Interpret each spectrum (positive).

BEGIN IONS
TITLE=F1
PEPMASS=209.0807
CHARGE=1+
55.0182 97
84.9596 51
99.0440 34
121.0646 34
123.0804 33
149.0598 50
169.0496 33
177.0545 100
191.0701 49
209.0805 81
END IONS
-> Ion formula C11H13O4+; adduct and structure open. Observed at 7.7 min.
Peaks: 55.0182 C3H3O+ (loss of C8H10O3) | 99.0440 C5H7O2+ (loss of C6H6O2) | 121.0646 C8H9O+ (loss of C3H4O3) | 123.0804 C8H11O+ (loss of C3H2O3) | 149.0598 C9H9O2+ (loss of C2H4O2) | 169.0496 C8H9O4+ (loss of C3H4) | 177.0545 C10H9O3+ (loss of CH4O) | 191.0701 C11H11O3+ (loss of H2O) | 209.0805 C11H13O4+ (precursor)

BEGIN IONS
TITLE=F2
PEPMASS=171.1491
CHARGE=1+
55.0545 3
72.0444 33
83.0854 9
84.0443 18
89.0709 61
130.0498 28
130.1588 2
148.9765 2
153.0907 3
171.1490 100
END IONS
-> C9H19N2O+; most likely C9H18N2O as [M+H]+. No structure assigned. Observed at 7.7 min.
Peaks: 55.0545 C4H7+ (loss of C5H12N2O) | 72.0444 C3H6NO+ (loss of C6H13N) | 83.0854 C6H11+ (loss of C3H8N2O) | 84.0443 C4H6NO+ (loss of C5H13N) | 89.0709 C3H9N2O+ (loss of C6H10) | 171.1490 C9H19N2O+ (precursor)
Possible structures for C9H18N2O [M+H]+ (probability): 3-Cyclohexyl-1,1-dimethylurea, CN(C)C(=O)NC1CCCCC1 (0.14) | not listed (0.86)

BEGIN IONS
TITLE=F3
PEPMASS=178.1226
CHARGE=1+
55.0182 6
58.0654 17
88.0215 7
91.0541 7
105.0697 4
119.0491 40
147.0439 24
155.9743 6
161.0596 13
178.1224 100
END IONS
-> Ion formula C11H16NO+; adduct and structure open. Observed at 7.7 min.
Peaks: 55.0182 C3H3O+ (loss of C8H13N) | 58.0654 C3H8N+ (loss of C8H8O) | 91.0541 C7H7+ (loss of C4H9NO) | 105.0697 C8H9+ (loss of C3H7NO) | 119.0491 C8H7O+ (loss of C3H9N) | 178.1224 C11H16NO+ (precursor)
Possible structures for C11H16NO [M]+ (probability): trimethyl(phenacyl)azanium, C[N+](C)(C)CC(=O)c1ccccc1 (0.29) | (2-formylphenyl)methyl-trimethylazanium, C[N+](C)(C)Cc1ccccc1C=O (0.06) | not listed (0.65)

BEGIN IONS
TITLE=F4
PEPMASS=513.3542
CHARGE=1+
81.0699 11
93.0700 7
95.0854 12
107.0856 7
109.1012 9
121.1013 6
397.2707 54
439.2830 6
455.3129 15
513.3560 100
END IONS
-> Ion formula C30H50NaO5+; adduct and structure open. This ion alone may not settle the call. Observed at 7.8 min.
Peaks: 81.0699 C6H9+ | 93.0700 C7H9+ | 95.0854 C7H11+ | 107.0856 C8H11+ | 109.1012 C8H13+ | 397.2707 C24H38NaO3+ (loss of C6H12O2) | 439.2830 C26H40NaO4+ (loss of C4H10O) | 455.3129 C27H44NaO4+ (loss of C3H6O) | 513.3560 C30H50NaO5+ (precursor)

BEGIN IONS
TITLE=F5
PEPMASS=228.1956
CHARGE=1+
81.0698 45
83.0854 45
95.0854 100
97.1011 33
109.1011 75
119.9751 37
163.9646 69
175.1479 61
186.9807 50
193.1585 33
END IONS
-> Ion formula C13H26NO2+; adduct and structure open. Observed at 7.8 min.
Peaks: 81.0698 C6H9+ (loss of C7H17NO2) | 83.0854 C6H11+ (loss of C7H15NO2) | 95.0854 C7H11+ (loss of C6H15NO2) | 97.1011 C7H13+ (loss of C6H13NO2) | 109.1011 C8H13+ (loss of C5H13NO2) | 175.1479 C13H19+ (loss of 2 H2O + NH3) | 193.1585 C13H21O+ (loss of H2O + NH3)

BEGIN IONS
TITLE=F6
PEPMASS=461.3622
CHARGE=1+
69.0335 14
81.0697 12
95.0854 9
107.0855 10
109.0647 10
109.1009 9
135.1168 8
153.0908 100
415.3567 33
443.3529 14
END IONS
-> Ion formula C29H49O4+; adduct and structure open. Observed at 7.8 min.
Peaks: 69.0335 C4H5O+ | 81.0697 C6H9+ | 95.0854 C7H11+ | 107.0855 C8H11+ | 109.0647 C7H9O+ | 109.1009 C8H13+ | 135.1168 C10H15+ | 153.0908 C9H13O2+ | 415.3567 C28H47O2+ (loss of CH2O2) | 443.3529 C29H47O3+ (loss of H2O)

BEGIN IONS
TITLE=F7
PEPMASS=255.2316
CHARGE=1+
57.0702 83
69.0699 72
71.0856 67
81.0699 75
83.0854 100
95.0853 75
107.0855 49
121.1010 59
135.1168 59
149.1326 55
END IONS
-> Ion formula C16H31O2+; adduct and structure open. Observed at 7.9 min.
Peaks: 57.0702 C4H9+ (loss of C12H22O2) | 69.0699 C5H9+ (loss of C11H22O2) | 71.0856 C5H11+ (loss of C11H20O2) | 81.0699 C6H9+ (loss of C10H22O2) | 83.0854 C6H11+ (loss of C10H20O2) | 95.0853 C7H11+ (loss of C9H20O2) | 107.0855 C8H11+ (loss of C8H20O2) | 135.1168 C10H15+ (loss of C6H16O2)

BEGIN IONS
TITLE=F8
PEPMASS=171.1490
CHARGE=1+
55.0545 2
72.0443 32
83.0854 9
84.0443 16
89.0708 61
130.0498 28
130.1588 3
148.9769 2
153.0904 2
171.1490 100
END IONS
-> C9H19N2O+; most likely C9H18N2O as [M+H]+. No structure assigned. Observed at 7.9 min.
Peaks: 72.0443 C3H6NO+ (loss of C6H13N) | 83.0854 C6H11+ (loss of C3H8N2O) | 84.0443 C4H6NO+ (loss of C5H13N) | 89.0708 C3H9N2O+ (loss of C6H10) | 171.1490 C9H19N2O+ (precursor)
Possible structures for C9H18N2O [M+H]+ (probability): 3-Cyclohexyl-1,1-dimethylurea, CN(C)C(=O)NC1CCCCC1 (0.14) | not listed (0.86)

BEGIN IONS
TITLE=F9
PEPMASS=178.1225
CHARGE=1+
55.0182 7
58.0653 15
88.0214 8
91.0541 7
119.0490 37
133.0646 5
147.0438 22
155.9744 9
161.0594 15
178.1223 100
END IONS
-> Ion formula C11H16NO+; adduct and structure open. Observed at 7.9 min.
Peaks: 55.0182 C3H3O+ (loss of C8H13N) | 58.0653 C3H8N+ (loss of C8H8O) | 91.0541 C7H7+ (loss of C4H9NO) | 119.0490 C8H7O+ (loss of C3H9N) | 133.0646 C9H9O+ (loss of C2H7N) | 178.1223 C11H16NO+ (precursor)
Possible structures for C11H16NO [M]+ (probability): trimethyl(phenacyl)azanium, C[N+](C)(C)CC(=O)c1ccccc1 (0.29) | (2-formylphenyl)methyl-trimethylazanium, C[N+](C)(C)Cc1ccccc1C=O (0.06) | not listed (0.65)

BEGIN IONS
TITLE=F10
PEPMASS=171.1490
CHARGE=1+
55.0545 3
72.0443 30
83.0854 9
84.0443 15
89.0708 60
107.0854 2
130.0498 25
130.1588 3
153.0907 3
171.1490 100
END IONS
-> C9H19N2O+; most likely C9H18N2O as [M+H]+. No structure assigned. Observed at 8.1 min.
Peaks: 55.0545 C4H7+ (loss of C5H12N2O) | 72.0443 C3H6NO+ (loss of C6H13N) | 83.0854 C6H11+ (loss of C3H8N2O) | 84.0443 C4H6NO+ (loss of C5H13N) | 89.0708 C3H9N2O+ (loss of C6H10) | 171.1490 C9H19N2O+ (precursor)
Possible structures for C9H18N2O [M+H]+ (probability): 3-Cyclohexyl-1,1-dimethylurea, CN(C)C(=O)NC1CCCCC1 (0.14) | not listed (0.86)

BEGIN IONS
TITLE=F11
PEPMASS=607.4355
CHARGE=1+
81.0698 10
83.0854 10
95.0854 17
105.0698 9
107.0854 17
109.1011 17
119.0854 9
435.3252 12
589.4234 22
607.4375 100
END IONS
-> Ion C39H59O5+; neutral C39H58O5, RDBE 11; structure open. Observed at 8.1 min.
Peaks: 81.0698 C6H9+ | 83.0854 C6H11+ | 95.0854 C7H11+ | 105.0698 C8H9+ | 107.0854 C8H11+ | 109.1011 C8H13+ | 119.0854 C9H11+ | 435.3252 C30H43O2+ (loss of C9H16O3) | 589.4234 C39H57O4+ (loss of H2O) | 607.4375 C39H59O5+ (precursor)

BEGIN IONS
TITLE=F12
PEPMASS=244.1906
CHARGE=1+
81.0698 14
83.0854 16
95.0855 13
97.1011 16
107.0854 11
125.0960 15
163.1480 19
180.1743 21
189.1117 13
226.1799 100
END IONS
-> C13H26NO3+; most likely C13H25NO3 as [M+H]+. No structure assigned. Class: Fatty Acyls. Observed at 8.1 min.
Peaks: 81.0698 C6H9+ (loss of C7H17NO3) | 83.0854 C6H11+ (loss of C7H15NO3) | 95.0855 C7H11+ (loss of C6H15NO3) | 97.1011 C7H13+ (loss of C6H13NO3) | 107.0854 C8H11+ (loss of C5H15NO3) | 163.1480 C12H19+ (loss of CH7NO3) | 180.1743 C12H22N+ (loss of CH2O2 + H2O) | 226.1799 C13H24NO2+ (loss of H2O)
Possible structures for C13H25NO3 [M+H]+ (probability): 13-amino-13-oxotridecanoic acid, NC(=O)CCCCCCCCCCCC(=O)O (in silico) (0.21) | not listed (0.79)

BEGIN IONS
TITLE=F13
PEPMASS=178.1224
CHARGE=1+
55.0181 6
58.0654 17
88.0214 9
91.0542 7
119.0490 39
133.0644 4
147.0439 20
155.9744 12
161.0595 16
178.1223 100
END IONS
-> Ion formula C11H16NO+; adduct and structure open. Observed at 8.2 min.
Peaks: 55.0181 C3H3O+ (loss of C8H13N) | 58.0654 C3H8N+ (loss of C8H8O) | 91.0542 C7H7+ (loss of C4H9NO) | 119.0490 C8H7O+ (loss of C3H9N) | 133.0644 C9H9O+ (loss of C2H7N) | 178.1223 C11H16NO+ (precursor)
Possible structures for C11H16NO [M]+ (probability): trimethyl(phenacyl)azanium, C[N+](C)(C)CC(=O)c1ccccc1 (0.29) | (2-formylphenyl)methyl-trimethylazanium, C[N+](C)(C)Cc1ccccc1C=O (0.06) | not listed (0.65)

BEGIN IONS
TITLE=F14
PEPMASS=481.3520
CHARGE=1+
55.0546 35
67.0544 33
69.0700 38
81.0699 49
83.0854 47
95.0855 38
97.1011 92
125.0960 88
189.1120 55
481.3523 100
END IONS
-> Best ion formula, uncertain: C28H49O6+. Observed at 8.2 min.
Peaks: 55.0546 C4H7+ | 67.0544 C5H7+ | 69.0700 C5H9+ | 81.0699 C6H9+ | 83.0854 C6H11+ | 95.0855 C7H11+ | 97.1011 C7H13+ | 189.1120 C9H17O4+ | 481.3523 C28H49O6+ (precursor)

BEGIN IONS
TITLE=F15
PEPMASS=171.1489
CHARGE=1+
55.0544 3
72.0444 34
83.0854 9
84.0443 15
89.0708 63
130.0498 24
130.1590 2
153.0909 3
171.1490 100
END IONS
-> C9H19N2O+; most likely C9H18N2O as [M+H]+. No structure assigned. Observed at 8.3 min.
Peaks: 55.0544 C4H7+ (loss of C5H12N2O) | 72.0444 C3H6NO+ (loss of C6H13N) | 83.0854 C6H11+ (loss of C3H8N2O) | 84.0443 C4H6NO+ (loss of C5H13N) | 89.0708 C3H9N2O+ (loss of C6H10) | 171.1490 C9H19N2O+ (precursor)
Possible structures for C9H18N2O [M+H]+ (probability): 3-Cyclohexyl-1,1-dimethylurea, CN(C)C(=O)NC1CCCCC1 (0.14) | not listed (0.86)

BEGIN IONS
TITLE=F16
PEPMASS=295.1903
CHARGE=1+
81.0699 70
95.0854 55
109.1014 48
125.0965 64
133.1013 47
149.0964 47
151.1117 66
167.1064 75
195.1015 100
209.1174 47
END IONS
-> Ion formula C17H27O4+; adduct and structure open. Observed at 8.3 min.
Peaks: 81.0699 C6H9+ | 95.0854 C7H11+ | 109.1014 C8H13+ (loss of C9H14O4) | 133.1013 C10H13+ (loss of C7H14O4) | 149.0964 C10H13O+ (loss of C7H14O3) | 151.1117 C10H15O+ (loss of C7H12O3) | 167.1064 C10H15O2+ (loss of C7H12O2) | 195.1015 C11H15O3+ (loss of C6H12O) | 209.1174 C12H17O3+ (loss of C5H10O)

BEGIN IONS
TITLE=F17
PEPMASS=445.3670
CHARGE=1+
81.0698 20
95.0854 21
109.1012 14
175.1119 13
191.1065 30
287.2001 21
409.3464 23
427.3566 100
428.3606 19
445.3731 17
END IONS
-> C29H49O3+; most likely C29H48O3 as [M+H]+. No structure assigned. Observed at 8.3 min.
Peaks: 81.0698 C6H9+ | 95.0854 C7H11+ | 109.1012 C8H13+ | 175.1119 C12H15O+ | 191.1065 C12H15O2+ | 287.2001 C19H27O2+ (loss of C10H22O) | 409.3464 C29H45O+ (loss of 2 H2O) | 427.3566 C29H47O2+ (loss of H2O)

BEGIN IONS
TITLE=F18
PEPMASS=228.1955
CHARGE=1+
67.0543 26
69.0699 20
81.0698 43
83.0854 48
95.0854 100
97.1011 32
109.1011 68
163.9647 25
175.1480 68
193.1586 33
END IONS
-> Ion formula C13H26NO2+; adduct and structure open. Observed at 8.3 min.
Peaks: 67.0543 C5H7+ (loss of C8H19NO2) | 69.0699 C5H9+ (loss of C8H17NO2) | 81.0698 C6H9+ (loss of C7H17NO2) | 83.0854 C6H11+ (loss of C7H15NO2) | 95.0854 C7H11+ (loss of C6H15NO2) | 97.1011 C7H13+ (loss of C6H13NO2) | 109.1011 C8H13+ (loss of C5H13NO2) | 175.1480 C13H19+ (loss of 2 H2O + NH3) | 193.1586 C13H21O+ (loss of H2O + NH3)

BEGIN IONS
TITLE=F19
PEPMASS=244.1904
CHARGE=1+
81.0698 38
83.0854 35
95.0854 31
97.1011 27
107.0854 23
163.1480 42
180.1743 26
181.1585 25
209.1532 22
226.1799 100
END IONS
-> Ion formula C13H26NO3+; adduct and structure open. Class: Fatty Acyls. Observed at 8.3 min.
Peaks: 81.0698 C6H9+ (loss of C7H17NO3) | 83.0854 C6H11+ (loss of C7H15NO3) | 95.0854 C7H11+ (loss of C6H15NO3) | 97.1011 C7H13+ (loss of C6H13NO3) | 107.0854 C8H11+ (loss of C5H15NO3) | 163.1480 C12H19+ (loss of CH7NO3) | 180.1743 C12H22N+ (loss of CH2O2 + H2O) | 181.1585 C12H21O+ (loss of CH5NO2) | 209.1532 C13H21O2+ (loss of H2O + NH3) | 226.1799 C13H24NO2+ (loss of H2O)

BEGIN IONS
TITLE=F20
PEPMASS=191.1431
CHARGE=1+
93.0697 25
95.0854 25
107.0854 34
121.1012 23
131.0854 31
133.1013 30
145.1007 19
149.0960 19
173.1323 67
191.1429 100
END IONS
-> Ion formula C13H19O+; adduct and structure open. Observed at 8.4 min.
Peaks: 93.0697 C7H9+ (loss of C6H10O) | 95.0854 C7H11+ (loss of C6H8O) | 107.0854 C8H11+ (loss of C5H8O) | 131.0854 C10H11+ (loss of C3H8O) | 133.1013 C10H13+ (loss of C3H6O) | 145.1007 C11H13+ (loss of C2H6O) | 149.0960 C10H13O+ (loss of C3H6) | 173.1323 C13H17+ (loss of H2O) | 191.1429 C13H19O+ (precursor)

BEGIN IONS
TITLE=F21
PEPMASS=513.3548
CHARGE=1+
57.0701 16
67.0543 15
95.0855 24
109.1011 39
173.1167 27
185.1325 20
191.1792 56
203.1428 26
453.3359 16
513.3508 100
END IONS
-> No confident match or formula. Observed at 8.4 min.

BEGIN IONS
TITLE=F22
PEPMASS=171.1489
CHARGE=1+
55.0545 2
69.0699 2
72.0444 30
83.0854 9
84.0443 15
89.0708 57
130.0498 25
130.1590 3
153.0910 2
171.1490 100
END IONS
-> C9H19N2O+; most likely C9H18N2O as [M+H]+. No structure assigned. Observed at 8.4 min.
Peaks: 55.0545 C4H7+ (loss of C5H12N2O) | 72.0444 C3H6NO+ (loss of C6H13N) | 83.0854 C6H11+ (loss of C3H8N2O) | 84.0443 C4H6NO+ (loss of C5H13N) | 89.0708 C3H9N2O+ (loss of C6H10) | 171.1490 C9H19N2O+ (precursor)
Possible structures for C9H18N2O [M+H]+ (probability): 3-Cyclohexyl-1,1-dimethylurea, CN(C)C(=O)NC1CCCCC1 (0.14) | not listed (0.86)

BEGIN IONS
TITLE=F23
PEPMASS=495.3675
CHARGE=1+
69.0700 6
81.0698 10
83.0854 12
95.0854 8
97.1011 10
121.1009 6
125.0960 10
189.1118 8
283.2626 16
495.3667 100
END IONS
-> Level 4: C29H50O6 | [M+H]+. Observed at 8.5 min.
Peaks: 69.0700 C5H9+ | 81.0698 C6H9+ | 83.0854 C6H11+ | 95.0854 C7H11+ | 97.1011 C7H13+ | 189.1118 C9H17O4+ | 283.2626 C18H35O2+ | 495.3667 C29H51O6+ (precursor)

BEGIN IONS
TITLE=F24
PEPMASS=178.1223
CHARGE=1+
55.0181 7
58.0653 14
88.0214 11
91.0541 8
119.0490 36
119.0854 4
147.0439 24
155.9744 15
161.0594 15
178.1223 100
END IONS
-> Ion formula C11H16NO+; adduct and structure open. Observed at 8.5 min.
Peaks: 55.0181 C3H3O+ (loss of C8H13N) | 58.0653 C3H8N+ (loss of C8H8O) | 91.0541 C7H7+ (loss of C4H9NO) | 119.0490 C8H7O+ (loss of C3H9N) | 119.0854 C9H11+ (loss of C2H5NO) | 178.1223 C11H16NO+ (precursor)
Possible structures for C11H16NO [M]+ (probability): trimethyl(phenacyl)azanium, C[N+](C)(C)CC(=O)c1ccccc1 (0.29) | (2-formylphenyl)methyl-trimethylazanium, C[N+](C)(C)Cc1ccccc1C=O (0.06) | not listed (0.65)

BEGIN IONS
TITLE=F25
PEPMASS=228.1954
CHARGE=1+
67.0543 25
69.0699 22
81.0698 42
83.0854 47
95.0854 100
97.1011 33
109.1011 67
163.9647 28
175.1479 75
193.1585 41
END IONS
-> Ion formula C13H26NO2+; adduct and structure open. Observed at 8.5 min.
Peaks: 67.0543 C5H7+ (loss of C8H19NO2) | 69.0699 C5H9+ (loss of C8H17NO2) | 81.0698 C6H9+ (loss of C7H17NO2) | 83.0854 C6H11+ (loss of C7H15NO2) | 95.0854 C7H11+ (loss of C6H15NO2) | 97.1011 C7H13+ (loss of C6H13NO2) | 109.1011 C8H13+ (loss of C5H13NO2) | 175.1479 C13H19+ (loss of 2 H2O + NH3) | 193.1585 C13H21O+ (loss of H2O + NH3)

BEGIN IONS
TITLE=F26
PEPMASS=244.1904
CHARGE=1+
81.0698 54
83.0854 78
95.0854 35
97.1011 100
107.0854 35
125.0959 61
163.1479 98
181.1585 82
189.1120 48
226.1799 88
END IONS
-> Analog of Brassylic acid (O=C(O)CCCCCCCCCCCC(=O)O); mass difference -0.9840, +HN -O. Formula C13H25NO3, [M+H]+. Likely change: O replaced by NH (such as acid to amide). The link is tentative. Observed at 8.5 min.
Peaks: 81.0698 C6H9+ (loss of C7H17NO3) | 83.0854 C6H11+ (loss of C7H15NO3) | 95.0854 C7H11+ (loss of C6H15NO3) | 97.1011 C7H13+ (loss of C6H13NO3) | 107.0854 C8H11+ (loss of C5H15NO3) | 163.1479 C12H19+ (loss of CH7NO3) | 181.1585 C12H21O+ (loss of CH5NO2) | 226.1799 C13H24NO2+ (loss of H2O)

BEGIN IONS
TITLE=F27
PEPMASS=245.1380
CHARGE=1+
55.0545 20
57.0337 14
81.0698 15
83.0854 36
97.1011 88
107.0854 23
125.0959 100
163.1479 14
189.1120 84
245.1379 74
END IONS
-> Level 3: related to the [M+H]+ ion of Diethyl 2-methyl-3-oxosuccinate, CCOC(=O)C(=O)C(C)C(=O)OCC, with +C3H6 (+42.0470 Da). So [M+H]+ of C12H20O5. Treat the relationship as a lead only. Observed at 8.6 min.
Peaks: 55.0545 C4H7+ (loss of C8H14O5) | 57.0337 C3H5O+ (loss of C9H16O4) | 81.0698 C6H9+ (loss of C6H12O5) | 83.0854 C6H11+ (loss of C6H10O5) | 97.1011 C7H13+ (loss of C5H8O5) | 107.0854 C8H11+ (loss of C4H10O5) | 189.1120 C9H17O4+ (loss of C3H4O) | 245.1379 C12H21O5+ (precursor)

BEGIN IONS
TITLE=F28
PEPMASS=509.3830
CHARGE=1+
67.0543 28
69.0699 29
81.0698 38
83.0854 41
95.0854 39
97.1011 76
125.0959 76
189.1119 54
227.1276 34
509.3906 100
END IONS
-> Not annotated. Observed at 8.6 min.

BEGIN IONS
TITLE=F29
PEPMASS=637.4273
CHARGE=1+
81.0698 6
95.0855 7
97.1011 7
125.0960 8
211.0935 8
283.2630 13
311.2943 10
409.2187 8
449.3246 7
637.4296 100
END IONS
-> C34H62NaO9+; most likely C34H62O9 as [M+Na]+. No structure assigned. Observed at 8.7 min.
Peaks: 81.0698 C6H9+ | 95.0855 C7H11+ | 97.1011 C7H13+ | 211.0935 C9H16NaO4+ | 283.2630 C18H35O2+ | 311.2943 C20H39O2+ | 409.2187 C20H34NaO7+ | 637.4296 C34H62NaO9+ (precursor)

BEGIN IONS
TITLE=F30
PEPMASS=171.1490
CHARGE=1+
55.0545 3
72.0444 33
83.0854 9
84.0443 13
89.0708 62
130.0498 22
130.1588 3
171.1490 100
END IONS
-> C9H19N2O+; most likely C9H18N2O as [M+H]+. No structure assigned. Observed at 8.7 min.
Peaks: 55.0545 C4H7+ (loss of C5H12N2O) | 72.0444 C3H6NO+ (loss of C6H13N) | 83.0854 C6H11+ (loss of C3H8N2O) | 84.0443 C4H6NO+ (loss of C5H13N) | 89.0708 C3H9N2O+ (loss of C6H10) | 171.1490 C9H19N2O+ (precursor)
Possible structures for C9H18N2O [M+H]+ (probability): 3-Cyclohexyl-1,1-dimethylurea, CN(C)C(=O)NC1CCCCC1 (0.14) | not listed (0.86)

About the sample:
Source given for the study: built environment
Mass spectrometer: Q Exactive
Extract: 50% ethanol
Method: C18 positive ESI Q Exactive Plus
Data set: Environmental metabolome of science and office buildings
